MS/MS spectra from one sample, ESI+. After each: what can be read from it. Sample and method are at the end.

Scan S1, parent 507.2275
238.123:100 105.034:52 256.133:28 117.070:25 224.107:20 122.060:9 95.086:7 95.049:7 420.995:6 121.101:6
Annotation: Assigned ions: 256.133 C16H18NO2+, 238.123 C16H16NO+, 224.107 C15H14NO+, 122.060 C7H8NO+, 117.070 C9H9+, 105.034 C7H5O+. Likely formula C32H30N2O4 ([M+H]+, ion C32H31N2O4+). Observed at 10.2 min.
Chance of each structure for C32H30N2O4 [M+H]+: Asperphenamate, O=C(NC(COC(=O)C(Cc1ccccc1)NC(=O)c1ccccc1)Cc1ccccc1)c1ccccc1: 16%; not listed: 84%

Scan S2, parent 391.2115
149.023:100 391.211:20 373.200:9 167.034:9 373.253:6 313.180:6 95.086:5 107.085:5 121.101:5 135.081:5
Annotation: Composition C22H31O6+; not identified further. Observed at 9.0 min.

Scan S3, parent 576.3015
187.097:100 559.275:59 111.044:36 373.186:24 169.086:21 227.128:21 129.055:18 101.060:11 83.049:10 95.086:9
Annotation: Likely formula C27H42O12 ([M+NH4]+, ion C27H46NO12+). Observed at 10.1 min.

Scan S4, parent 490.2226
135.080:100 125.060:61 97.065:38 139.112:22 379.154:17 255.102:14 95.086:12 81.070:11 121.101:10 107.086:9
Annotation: Assigned ions: 139.112 C9H15O+, 135.080 C9H11O+, 125.060 C7H9O2+, 97.065 C6H9O+. Likely formula C29H28O6 ([M+NH4]+, ion C29H32NO6+). Observed at 10.3 min.

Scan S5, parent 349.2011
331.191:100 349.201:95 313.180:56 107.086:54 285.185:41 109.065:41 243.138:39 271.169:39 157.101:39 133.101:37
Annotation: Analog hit: 3,8,12,16-tetramethyl-7,18-dioxatricyclo[13.3.0.06,8]octadeca-2,11,15-trien-17-one | CC1=CCCC2(C)OC2CCC(C)=CC2OC(=O)C(C)=C2CC1 | [M+H]+ | delta +31.9898 | +O2. 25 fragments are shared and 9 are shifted. That gives C20H28O5 ([M+H]+). Treat the relationship as a lead only. Observed at 8.5 min.

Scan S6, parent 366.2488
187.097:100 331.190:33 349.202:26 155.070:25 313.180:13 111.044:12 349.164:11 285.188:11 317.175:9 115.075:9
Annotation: Fragment formulas: 187.097 C9H15O4+, 155.070 C8H11O3+, 115.075 C6H11O2+, 111.044 C6H7O2+. Likely formula C17H32O7 ([M+NH4]+, ion C17H36NO7+). Observed at 9.4 min.

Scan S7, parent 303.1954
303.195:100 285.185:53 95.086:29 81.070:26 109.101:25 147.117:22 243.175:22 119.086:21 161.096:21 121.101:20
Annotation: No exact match. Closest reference: parthenolide, C=C1C(=O)OC2C1CCC(C)=CCCC1(C)OC21 ([M+H]+ 249.1485), shifted by +54.0470 (+C4H6). 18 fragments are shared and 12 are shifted. Ion C19H27O3+, neutral C19H26O3. Treat the relationship as a lead only. Observed at 10.0 min.

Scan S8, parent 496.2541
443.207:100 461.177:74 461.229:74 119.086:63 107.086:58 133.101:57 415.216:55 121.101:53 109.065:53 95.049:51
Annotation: Main product ions: 443.207 C25H31O7+, 119.086 C9H11+, 107.086 C8H11+. Likely formula C25H34O9 ([M+NH4]+, ion C25H38NO9+). Observed at 7.4 min.

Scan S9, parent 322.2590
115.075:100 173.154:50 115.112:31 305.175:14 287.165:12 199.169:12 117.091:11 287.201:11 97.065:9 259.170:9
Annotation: Likely formula C16H32O5 ([M+NH4]+, ion C16H36NO5+). Observed at 9.6 min.

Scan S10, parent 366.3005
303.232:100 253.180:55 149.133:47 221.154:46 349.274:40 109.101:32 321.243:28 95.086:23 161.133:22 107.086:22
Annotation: Likely formula C22H36O3 ([M+NH4]+, ion C22H40NO3+). Observed at 10.3 min.

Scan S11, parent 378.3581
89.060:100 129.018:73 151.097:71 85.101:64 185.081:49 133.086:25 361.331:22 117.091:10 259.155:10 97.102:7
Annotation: Likely formula C21H44O4 ([M+NH4]+, ion C21H48NO4+). Likely class: Organooxygen compounds. Observed at 11.7 min.
Chance of each structure for C21H44O4 [M+NH4]+: 2-[2-(2-pentadecoxyethoxy)ethoxy]ethanol, CCCCCCCCCCCCCCCOCCOCCOCCO: 46%; not listed: 54%

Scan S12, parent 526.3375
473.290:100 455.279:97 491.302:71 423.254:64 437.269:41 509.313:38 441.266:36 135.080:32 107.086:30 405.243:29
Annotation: Fragments: 473.290 C28H41O6+, 455.279 C28H39O5+. Likely formula C28H44O8 ([M+NH4]+, ion C28H48NO8+). Observed at 9.8 min.

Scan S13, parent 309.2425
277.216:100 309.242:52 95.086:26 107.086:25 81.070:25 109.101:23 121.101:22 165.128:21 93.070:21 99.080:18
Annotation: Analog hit: FA 18:3;O | [M+H]+ | delta +14.0157 | +CH2. (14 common, 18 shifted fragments) Ion C19H33O3+, neutral C19H32O3. The link is tentative. Observed at 10.2 min.

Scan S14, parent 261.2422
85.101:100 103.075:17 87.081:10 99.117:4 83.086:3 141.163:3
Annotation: Likely formula C15H32O3 ([M+H]+, ion C15H33O3+). Observed at 10.7 min.
Chance of each structure for C15H32O3 [M+H]+: CCCCCCCCCCOCCOCC(C)O (in silico): 12%; not listed: 88%

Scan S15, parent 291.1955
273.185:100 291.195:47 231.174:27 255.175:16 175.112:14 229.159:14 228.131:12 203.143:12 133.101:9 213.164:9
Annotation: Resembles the [M+H]+ spectrum of androstanedione (CC12CCC3C(CCC4CC(=O)CCC43C)C1CCC2=O, m/z 289.2162); the precursor differs by +O -CH2. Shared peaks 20, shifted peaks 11. That gives C18H26O3 ([M+H]+). The formula is firmer than the structure. Observed at 9.3 min.

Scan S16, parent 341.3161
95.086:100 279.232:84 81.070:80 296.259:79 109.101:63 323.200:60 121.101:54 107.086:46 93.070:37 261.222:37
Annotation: Composition C20H41N2O2+; not identified further. This ion alone may not settle the call. Observed at 10.4 min.

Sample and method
Source given for the study: environmental samples
Acquired on: Q Exactive
Study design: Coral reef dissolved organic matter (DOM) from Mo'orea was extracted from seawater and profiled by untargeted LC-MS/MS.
This injection: material: seawater DOM (PPL extract); setting: coral reef, Mo'orea; method: Q Exactive LC-MS/MS, PPL extract
Data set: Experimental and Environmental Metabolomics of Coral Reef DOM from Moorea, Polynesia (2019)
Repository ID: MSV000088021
